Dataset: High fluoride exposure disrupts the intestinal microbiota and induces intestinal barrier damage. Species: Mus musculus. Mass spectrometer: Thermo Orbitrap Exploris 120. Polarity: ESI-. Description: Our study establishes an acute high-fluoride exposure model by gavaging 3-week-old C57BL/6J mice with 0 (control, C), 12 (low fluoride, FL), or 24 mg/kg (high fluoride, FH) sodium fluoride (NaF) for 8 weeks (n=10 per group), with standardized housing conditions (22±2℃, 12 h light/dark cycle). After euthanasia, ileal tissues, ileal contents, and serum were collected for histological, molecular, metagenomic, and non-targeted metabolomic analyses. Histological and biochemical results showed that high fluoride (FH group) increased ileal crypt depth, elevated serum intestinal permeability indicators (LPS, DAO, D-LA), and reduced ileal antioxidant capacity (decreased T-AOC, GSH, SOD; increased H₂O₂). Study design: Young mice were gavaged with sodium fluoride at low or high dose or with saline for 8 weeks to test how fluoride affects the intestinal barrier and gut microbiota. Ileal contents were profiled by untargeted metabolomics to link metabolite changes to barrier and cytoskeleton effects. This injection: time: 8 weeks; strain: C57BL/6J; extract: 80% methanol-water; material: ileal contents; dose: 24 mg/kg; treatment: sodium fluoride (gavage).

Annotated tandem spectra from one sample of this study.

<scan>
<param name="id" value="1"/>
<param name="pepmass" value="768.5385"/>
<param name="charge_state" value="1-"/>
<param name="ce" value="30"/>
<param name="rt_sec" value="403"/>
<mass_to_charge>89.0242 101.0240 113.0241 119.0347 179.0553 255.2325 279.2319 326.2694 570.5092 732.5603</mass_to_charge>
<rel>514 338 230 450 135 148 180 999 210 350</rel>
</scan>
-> C40H79ClNO10-; most likely C40H79NO10 as [M+Cl]-. No structure assigned.
Annotated peaks: m/z 89.0242 C3H5O3- | m/z 101.0240 C4H5O3- | m/z 113.0241 C5H5O3- | m/z 119.0347 C4H7O4- | m/z 179.0553 C6H11O6- | m/z 255.2325 C16H31O2- | m/z 279.2319 C18H31O2- | m/z 326.2694 C19H36NO3- | m/z 570.5092 C34H68NO5- | m/z 732.5603 C40H78NO10- (loss of HCl)

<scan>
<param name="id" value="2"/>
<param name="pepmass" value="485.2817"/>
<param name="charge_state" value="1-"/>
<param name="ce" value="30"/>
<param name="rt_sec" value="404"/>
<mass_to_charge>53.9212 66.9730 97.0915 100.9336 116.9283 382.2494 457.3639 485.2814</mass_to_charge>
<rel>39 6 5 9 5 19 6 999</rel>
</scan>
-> Unassigned.

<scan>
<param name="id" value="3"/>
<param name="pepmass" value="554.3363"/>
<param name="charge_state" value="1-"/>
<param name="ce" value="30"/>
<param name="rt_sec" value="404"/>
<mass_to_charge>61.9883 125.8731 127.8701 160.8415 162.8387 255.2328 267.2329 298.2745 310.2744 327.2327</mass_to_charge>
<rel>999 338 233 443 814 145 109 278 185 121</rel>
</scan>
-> No annotation.

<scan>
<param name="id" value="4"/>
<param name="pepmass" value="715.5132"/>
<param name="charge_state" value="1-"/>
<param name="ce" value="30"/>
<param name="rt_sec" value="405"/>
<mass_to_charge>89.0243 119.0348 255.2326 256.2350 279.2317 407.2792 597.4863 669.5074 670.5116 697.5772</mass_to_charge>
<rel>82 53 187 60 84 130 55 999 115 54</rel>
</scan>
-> The ion is C43H71O8-. Likely class: Steroids and steroid derivatives.
Annotated peaks: m/z 89.0243 C3H5O3- | m/z 119.0348 C4H7O4- | m/z 255.2326 C16H31O2- | m/z 279.2317 C18H31O2- | m/z 407.2792 C24H39O5- | m/z 597.4863 C39H65O4- | m/z 669.5074 C42H69O6- (loss of CH2O2)

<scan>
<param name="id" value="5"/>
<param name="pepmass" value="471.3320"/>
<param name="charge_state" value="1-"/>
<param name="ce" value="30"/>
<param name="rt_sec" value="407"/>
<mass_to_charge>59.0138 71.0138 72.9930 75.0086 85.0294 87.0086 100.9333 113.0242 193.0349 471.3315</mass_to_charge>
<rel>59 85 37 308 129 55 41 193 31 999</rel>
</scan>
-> C26H47O7-; most likely C26H48O7 as [M-H]-. No structure assigned.
Structure candidates for C26H48O7 [M-H]-, most likely first: 0.18 CC(=CCOC1OC(C(=O)O)C(O)C(O)C1O)CCCC(C)CCCC(C)CCCC(C)C (in silico) | 0.82 not listed
Annotated peaks: m/z 59.0138 C2H3O2- | m/z 71.0138 C3H3O2- | m/z 72.9930 C2HO3- | m/z 75.0086 C2H3O3- | m/z 85.0294 C4H5O2- | m/z 87.0086 C3H3O3- | m/z 113.0242 C5H5O3- | m/z 193.0349 C6H9O7- | m/z 471.3315 C26H47O7- precursor

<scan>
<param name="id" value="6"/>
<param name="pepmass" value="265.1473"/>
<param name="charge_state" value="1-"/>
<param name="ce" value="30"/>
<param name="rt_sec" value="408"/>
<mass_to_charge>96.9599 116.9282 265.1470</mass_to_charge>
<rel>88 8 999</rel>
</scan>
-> [M-H]- of C12H26O4S: Dodecyl sulfate, CCCCCCCCCCCCOS(=O)(=O)O, or an isomer much like it. Likely class: Organic sulfuric acids and derivatives.
Structure candidates for C12H26O4S [M-H]-, most likely first: 0.91 Dodecyl sulfate, CCCCCCCCCCCCOS(=O)(=O)O | 0.09 not listed
Annotated peaks: m/z 96.9599 HO4S- | m/z 265.1470 C12H25O4S- precursor

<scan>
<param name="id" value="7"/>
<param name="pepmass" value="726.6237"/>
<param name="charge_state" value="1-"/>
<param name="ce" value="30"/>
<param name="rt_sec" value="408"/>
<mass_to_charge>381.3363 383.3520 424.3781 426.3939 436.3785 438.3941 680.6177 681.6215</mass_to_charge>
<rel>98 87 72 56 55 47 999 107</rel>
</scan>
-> The ion is C43H84NO7-. Likely class: Sphingolipids.
Annotated peaks: m/z 381.3363 C24H45O3- | m/z 383.3520 C24H47O3- | m/z 424.3781 C26H50NO3- | m/z 426.3939 C26H52NO3- | m/z 436.3785 C27H50NO3- | m/z 438.3941 C27H52NO3- | m/z 680.6177 C42H82NO5- (loss of CH2O2)

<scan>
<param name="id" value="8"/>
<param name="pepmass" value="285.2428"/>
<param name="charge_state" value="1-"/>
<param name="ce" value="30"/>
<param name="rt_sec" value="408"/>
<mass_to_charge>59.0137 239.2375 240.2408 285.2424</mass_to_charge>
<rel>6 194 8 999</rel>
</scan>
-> The ion is C17H33O3-. Likely class: Fatty Acyls.
Annotated peaks: m/z 239.2375 C16H31O- (loss of CH2O2) | m/z 285.2424 C17H33O3- precursor

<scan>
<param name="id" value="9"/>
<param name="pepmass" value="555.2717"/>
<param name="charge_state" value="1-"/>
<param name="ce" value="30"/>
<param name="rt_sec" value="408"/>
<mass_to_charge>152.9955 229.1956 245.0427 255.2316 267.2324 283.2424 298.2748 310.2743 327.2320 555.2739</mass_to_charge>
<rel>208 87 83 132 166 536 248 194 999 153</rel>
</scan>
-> Lipid: LPG 22:6 (C28H45O9P, [M-H]-).
Annotated peaks: m/z 152.9955 C3H6O5P- | m/z 229.1956 C17H25- | m/z 245.0427 C6H14O8P- | m/z 255.2316 C16H31O2- | m/z 267.2324 C17H31O2- | m/z 283.2424 C21H31- | m/z 327.2320 C22H31O2- | m/z 555.2739 C28H44O9P- precursor

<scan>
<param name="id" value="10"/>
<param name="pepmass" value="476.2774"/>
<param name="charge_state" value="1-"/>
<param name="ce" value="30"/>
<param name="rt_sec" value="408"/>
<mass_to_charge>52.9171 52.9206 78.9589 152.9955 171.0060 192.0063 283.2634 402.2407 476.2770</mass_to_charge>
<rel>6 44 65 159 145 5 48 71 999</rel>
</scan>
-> The ion is C23H43NO7P-. Likely class: Glycerophospholipids.
Annotated peaks: m/z 78.9589 O3P- | m/z 152.9955 C3H6O5P- | m/z 171.0060 C3H8O6P- | m/z 283.2634 C18H35O2- | m/z 402.2407 C20H37NO5P- (loss of C3H6O2) | m/z 476.2770 C23H43NO7P- precursor

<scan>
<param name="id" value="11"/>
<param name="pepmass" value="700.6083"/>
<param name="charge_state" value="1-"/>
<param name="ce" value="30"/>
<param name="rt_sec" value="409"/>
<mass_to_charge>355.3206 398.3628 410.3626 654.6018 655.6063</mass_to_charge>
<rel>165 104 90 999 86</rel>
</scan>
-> The ion is C41H82NO7-. Likely class: Sphingolipids.
Annotated peaks: m/z 355.3206 C22H43O3- | m/z 398.3628 C24H48NO3- | m/z 410.3626 C25H48NO3- | m/z 654.6018 C40H80NO5- (loss of CH2O2)

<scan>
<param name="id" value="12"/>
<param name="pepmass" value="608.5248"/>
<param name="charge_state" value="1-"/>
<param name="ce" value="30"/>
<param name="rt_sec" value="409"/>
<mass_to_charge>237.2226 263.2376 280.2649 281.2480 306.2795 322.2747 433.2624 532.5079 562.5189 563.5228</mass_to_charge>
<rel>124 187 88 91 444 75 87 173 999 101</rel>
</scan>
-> The ion is C37H70NO5-. Likely class: Sphingolipids.
Annotated peaks: m/z 237.2226 C16H29O- | m/z 263.2376 C18H31O- | m/z 280.2649 C18H34NO- | m/z 281.2480 C18H33O2- | m/z 306.2795 C20H36NO- | m/z 322.2747 C20H36NO2- | m/z 532.5079 C35H66NO2- (loss of C2H4O3) | m/z 562.5189 C36H68NO3- (loss of CH2O2)

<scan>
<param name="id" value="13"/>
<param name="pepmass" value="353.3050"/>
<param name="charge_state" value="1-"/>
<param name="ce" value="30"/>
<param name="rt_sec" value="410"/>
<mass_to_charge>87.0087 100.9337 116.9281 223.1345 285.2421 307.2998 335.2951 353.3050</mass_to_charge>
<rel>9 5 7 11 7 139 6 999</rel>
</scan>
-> The ion is C22H41O3-. Likely class: Fatty Acyls.
Annotated peaks: m/z 87.0087 C3H3O3- | m/z 285.2421 C17H33O3- (loss of C5H8) | m/z 307.2998 C21H39O- (loss of CH2O2) | m/z 335.2951 C22H39O2- (loss of H2O) | m/z 353.3050 C22H41O3- precursor

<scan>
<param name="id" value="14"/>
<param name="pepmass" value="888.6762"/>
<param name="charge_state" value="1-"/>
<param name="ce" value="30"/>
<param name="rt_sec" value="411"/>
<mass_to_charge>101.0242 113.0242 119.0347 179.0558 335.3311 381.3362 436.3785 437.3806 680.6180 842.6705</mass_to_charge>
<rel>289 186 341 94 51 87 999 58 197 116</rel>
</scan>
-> The ion is C49H94NO12-.
Annotated peaks: m/z 101.0242 C4H5O3- | m/z 113.0242 C5H5O3- | m/z 119.0347 C4H7O4- | m/z 179.0558 C6H11O6- | m/z 335.3311 C23H43O- | m/z 381.3362 C24H45O3- | m/z 436.3785 C27H50NO3- | m/z 680.6180 C42H82NO5- | m/z 842.6705 C48H92NO10- (loss of CH2O2)

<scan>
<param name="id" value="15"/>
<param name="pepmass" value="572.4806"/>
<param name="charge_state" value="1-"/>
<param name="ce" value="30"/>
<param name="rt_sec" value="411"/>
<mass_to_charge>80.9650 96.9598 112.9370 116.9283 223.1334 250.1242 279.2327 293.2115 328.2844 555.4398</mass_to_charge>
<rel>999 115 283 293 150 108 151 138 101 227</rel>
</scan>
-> No annotation.

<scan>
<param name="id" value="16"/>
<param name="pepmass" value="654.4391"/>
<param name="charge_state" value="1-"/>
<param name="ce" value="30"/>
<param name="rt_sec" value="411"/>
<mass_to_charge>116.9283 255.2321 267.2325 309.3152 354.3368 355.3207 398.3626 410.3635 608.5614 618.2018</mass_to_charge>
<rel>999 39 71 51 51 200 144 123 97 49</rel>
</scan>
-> No annotation.

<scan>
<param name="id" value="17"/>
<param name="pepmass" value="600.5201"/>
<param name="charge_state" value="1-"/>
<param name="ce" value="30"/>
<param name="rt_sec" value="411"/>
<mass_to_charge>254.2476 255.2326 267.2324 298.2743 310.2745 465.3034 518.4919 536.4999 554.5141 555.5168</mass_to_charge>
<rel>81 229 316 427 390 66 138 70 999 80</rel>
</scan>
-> The ion is C35H70NO6-. Likely class: Sphingolipids.
Annotated peaks: m/z 254.2476 C16H32NO- | m/z 255.2326 C16H31O2- | m/z 267.2324 C17H31O2- | m/z 298.2743 C18H36NO2- | m/z 310.2745 C19H36NO2- | m/z 518.4919 C34H64NO2- (loss of CH6O4) | m/z 554.5141 C34H68NO4- (loss of CH2O2)

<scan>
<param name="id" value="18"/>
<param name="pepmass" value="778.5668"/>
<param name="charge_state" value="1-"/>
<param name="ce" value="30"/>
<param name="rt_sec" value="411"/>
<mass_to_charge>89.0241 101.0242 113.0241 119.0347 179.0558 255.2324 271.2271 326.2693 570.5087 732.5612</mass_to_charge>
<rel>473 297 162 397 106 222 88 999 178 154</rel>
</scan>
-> The ion is C41H80NO12-.
Annotated peaks: m/z 89.0241 C3H5O3- | m/z 101.0242 C4H5O3- | m/z 113.0241 C5H5O3- | m/z 119.0347 C4H7O4- | m/z 179.0558 C6H11O6- | m/z 255.2324 C16H31O2- | m/z 271.2271 C16H31O3- | m/z 326.2693 C19H36NO3- | m/z 570.5087 C34H68NO5- | m/z 732.5612 C40H78NO10- (loss of CH2O2)

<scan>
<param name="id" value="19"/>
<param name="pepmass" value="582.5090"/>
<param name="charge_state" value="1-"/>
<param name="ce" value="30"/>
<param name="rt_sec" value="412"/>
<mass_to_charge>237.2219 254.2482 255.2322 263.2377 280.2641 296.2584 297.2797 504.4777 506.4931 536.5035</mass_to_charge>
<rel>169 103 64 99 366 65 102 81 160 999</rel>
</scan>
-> The ion is C35H68NO5-. Likely class: Sphingolipids.
Annotated peaks: m/z 237.2219 C16H29O- | m/z 254.2482 C16H32NO- | m/z 255.2322 C16H31O2- | m/z 263.2377 C18H31O- | m/z 280.2641 C18H34NO- | m/z 296.2584 C18H34NO2- | m/z 297.2797 C19H37O2- | m/z 504.4777 C33H62NO2- (loss of C2H6O3) | m/z 506.4931 C33H64NO2- (loss of C2H4O3) | m/z 536.5035 C34H66NO3- (loss of CH2O2)

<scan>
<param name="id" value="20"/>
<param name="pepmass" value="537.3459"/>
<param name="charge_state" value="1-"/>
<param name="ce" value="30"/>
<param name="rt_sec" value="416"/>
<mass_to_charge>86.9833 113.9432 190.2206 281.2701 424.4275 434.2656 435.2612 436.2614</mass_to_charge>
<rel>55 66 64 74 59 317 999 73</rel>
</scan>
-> Not annotated.

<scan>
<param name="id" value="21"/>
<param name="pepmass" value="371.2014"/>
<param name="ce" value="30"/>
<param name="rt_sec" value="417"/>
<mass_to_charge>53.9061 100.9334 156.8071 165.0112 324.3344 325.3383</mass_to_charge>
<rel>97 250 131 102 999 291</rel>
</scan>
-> Unknown.

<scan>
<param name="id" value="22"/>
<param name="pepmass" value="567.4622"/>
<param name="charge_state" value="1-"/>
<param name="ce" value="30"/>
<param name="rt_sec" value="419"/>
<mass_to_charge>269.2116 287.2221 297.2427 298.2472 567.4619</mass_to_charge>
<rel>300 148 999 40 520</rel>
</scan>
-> The ion is C34H63O6-.
Annotated peaks: m/z 269.2116 C16H29O3- | m/z 287.2221 C16H31O4- | m/z 297.2427 C18H33O3- | m/z 567.4619 C34H63O6- precursor

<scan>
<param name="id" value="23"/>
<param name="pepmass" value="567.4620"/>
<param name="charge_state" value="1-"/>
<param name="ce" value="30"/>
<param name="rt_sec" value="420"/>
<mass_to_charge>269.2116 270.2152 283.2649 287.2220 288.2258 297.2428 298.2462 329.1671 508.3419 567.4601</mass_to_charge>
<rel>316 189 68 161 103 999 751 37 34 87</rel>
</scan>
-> Not annotated.

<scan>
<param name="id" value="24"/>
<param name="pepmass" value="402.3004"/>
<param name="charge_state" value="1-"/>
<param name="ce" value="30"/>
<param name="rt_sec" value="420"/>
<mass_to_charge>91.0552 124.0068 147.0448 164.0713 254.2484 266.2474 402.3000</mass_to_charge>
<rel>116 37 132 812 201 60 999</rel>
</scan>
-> [M-H]- of C25H41NO3: Phe-C16:0, CCCCCCCCCCCCCCCC(=O)NC(Cc1ccccc1)C(=O)O, or an isomer much like it. Likely class: Carboxylic acids and derivatives.
Structure candidates for C25H41NO3 [M-H]-, most likely first: 0.95 Phe-C16:0, CCCCCCCCCCCCCCCC(=O)NC(Cc1ccccc1)C(=O)O | 0.05 not listed
Annotated peaks: m/z 91.0552 C7H7- | m/z 147.0448 C9H7O2- | m/z 164.0713 C9H10NO2- | m/z 254.2484 C16H32NO- | m/z 266.2474 C17H32NO- | m/z 402.3000 C25H40NO3- precursor

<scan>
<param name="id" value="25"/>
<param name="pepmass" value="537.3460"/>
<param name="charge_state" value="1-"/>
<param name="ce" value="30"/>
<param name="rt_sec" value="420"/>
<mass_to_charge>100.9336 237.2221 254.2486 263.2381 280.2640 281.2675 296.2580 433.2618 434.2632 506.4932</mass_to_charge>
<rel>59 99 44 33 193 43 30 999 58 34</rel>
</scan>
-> No confident match or formula.

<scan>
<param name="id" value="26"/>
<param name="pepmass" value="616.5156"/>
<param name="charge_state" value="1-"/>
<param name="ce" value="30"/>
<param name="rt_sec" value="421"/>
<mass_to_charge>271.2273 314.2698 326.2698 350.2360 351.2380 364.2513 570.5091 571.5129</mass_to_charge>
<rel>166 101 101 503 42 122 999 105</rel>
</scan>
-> The ion is C35H70NO7-. Likely class: Sphingolipids.
Annotated peaks: m/z 271.2273 C16H31O3- | m/z 314.2698 C18H36NO3- | m/z 326.2698 C19H36NO3- | m/z 570.5091 C34H68NO5- (loss of CH2O2)

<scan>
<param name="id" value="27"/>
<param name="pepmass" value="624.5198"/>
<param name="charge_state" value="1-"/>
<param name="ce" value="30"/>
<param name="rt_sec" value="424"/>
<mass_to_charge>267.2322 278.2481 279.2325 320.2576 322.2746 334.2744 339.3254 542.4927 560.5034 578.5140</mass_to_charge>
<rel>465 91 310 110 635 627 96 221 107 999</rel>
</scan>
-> The ion is C37H70NO6-.
Annotated peaks: m/z 267.2322 C17H31O2- | m/z 278.2481 C18H32NO- | m/z 279.2325 C18H31O2- | m/z 322.2746 C20H36NO2- | m/z 334.2744 C21H36NO2- | m/z 339.3254 C22H43O2- | m/z 542.4927 C36H64NO2- (loss of CH6O4) | m/z 560.5034 C36H66NO3- (loss of CH2O2 + H2O) | m/z 578.5140 C36H68NO4- (loss of CH2O2)

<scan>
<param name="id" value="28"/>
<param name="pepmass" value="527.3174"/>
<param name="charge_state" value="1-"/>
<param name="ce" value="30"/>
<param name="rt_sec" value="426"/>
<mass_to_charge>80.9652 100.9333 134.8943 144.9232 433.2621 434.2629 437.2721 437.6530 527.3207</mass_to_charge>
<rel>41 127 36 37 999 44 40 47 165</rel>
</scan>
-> Unknown.

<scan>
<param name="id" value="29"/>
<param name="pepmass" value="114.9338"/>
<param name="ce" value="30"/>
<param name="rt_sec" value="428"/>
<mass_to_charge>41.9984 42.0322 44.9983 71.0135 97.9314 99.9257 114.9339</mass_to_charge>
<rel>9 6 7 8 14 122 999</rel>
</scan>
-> Unassigned.

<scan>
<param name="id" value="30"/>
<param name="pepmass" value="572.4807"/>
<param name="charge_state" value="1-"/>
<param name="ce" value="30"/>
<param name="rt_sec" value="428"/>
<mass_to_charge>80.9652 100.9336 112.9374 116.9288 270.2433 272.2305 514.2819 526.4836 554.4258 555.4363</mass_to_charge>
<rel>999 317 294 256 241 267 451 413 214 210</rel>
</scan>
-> Unassigned.

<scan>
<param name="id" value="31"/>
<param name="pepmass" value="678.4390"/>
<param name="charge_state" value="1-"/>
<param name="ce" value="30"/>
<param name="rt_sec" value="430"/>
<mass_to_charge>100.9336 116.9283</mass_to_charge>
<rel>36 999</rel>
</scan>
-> No annotation.

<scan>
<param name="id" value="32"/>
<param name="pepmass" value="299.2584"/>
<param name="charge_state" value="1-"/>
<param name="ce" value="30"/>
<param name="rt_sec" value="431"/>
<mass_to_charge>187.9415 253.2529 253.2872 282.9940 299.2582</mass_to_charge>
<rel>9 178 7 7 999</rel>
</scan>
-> The ion is C18H35O3-. Likely class: Fatty Acyls.
Annotated peaks: m/z 253.2529 C17H33O- (loss of CH2O2) | m/z 299.2582 C18H35O3- precursor

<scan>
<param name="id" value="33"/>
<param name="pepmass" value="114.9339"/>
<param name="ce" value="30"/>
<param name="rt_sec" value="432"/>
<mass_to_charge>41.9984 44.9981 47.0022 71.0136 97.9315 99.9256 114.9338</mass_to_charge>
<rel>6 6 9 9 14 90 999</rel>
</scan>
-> Unassigned.

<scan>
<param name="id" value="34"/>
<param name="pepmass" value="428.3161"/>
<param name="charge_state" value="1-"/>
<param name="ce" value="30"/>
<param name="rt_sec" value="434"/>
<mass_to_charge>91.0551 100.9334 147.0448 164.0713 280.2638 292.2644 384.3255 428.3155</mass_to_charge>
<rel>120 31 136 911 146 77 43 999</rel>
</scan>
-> The ion is C27H42NO3-. Likely class: Carboxylic acids and derivatives.
Annotated peaks: m/z 91.0551 C7H7- | m/z 147.0448 C9H7O2- | m/z 164.0713 C9H10NO2- | m/z 280.2638 C18H34NO- | m/z 292.2644 C19H34NO- | m/z 384.3255 C26H42NO- (loss of CO2) | m/z 428.3155 C27H42NO3- precursor

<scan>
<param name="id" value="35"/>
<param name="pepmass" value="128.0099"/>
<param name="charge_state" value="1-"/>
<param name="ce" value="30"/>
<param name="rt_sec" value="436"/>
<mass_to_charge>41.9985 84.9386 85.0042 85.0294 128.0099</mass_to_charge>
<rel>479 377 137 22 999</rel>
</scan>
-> The ion is C3H2N3O3-.
Annotated peaks: m/z 41.9985 CNO- (loss of C2H2N2O2) | m/z 85.0042 C2HN2O2- (loss of HNCO) | m/z 128.0099 C3H2N3O3- precursor

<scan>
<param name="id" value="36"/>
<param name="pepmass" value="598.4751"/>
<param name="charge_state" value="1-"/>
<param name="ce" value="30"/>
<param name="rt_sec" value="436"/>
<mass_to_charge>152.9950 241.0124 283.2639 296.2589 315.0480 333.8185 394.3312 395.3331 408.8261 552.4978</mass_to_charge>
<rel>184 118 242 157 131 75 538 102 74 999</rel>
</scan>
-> No confident match or formula.

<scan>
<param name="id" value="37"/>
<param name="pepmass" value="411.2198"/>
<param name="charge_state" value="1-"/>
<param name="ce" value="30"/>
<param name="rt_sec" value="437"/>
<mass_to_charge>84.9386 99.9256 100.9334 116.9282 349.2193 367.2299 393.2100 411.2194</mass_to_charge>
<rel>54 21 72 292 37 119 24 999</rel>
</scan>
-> Unknown.

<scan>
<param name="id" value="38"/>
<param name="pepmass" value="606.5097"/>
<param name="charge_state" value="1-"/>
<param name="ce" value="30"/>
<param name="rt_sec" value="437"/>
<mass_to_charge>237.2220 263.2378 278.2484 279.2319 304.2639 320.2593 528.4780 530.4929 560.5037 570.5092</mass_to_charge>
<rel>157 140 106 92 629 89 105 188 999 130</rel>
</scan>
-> The ion is C37H68NO5-. Likely class: Sphingolipids.
Annotated peaks: m/z 237.2220 C16H29O- | m/z 263.2378 C18H31O- | m/z 278.2484 C18H32NO- | m/z 279.2319 C18H31O2- | m/z 304.2639 C20H34NO- | m/z 320.2593 C20H34NO2- | m/z 528.4780 C35H62NO2- (loss of C2H6O3) | m/z 530.4929 C35H64NO2- (loss of C2H4O3) | m/z 560.5037 C36H66NO3- (loss of CH2O2)
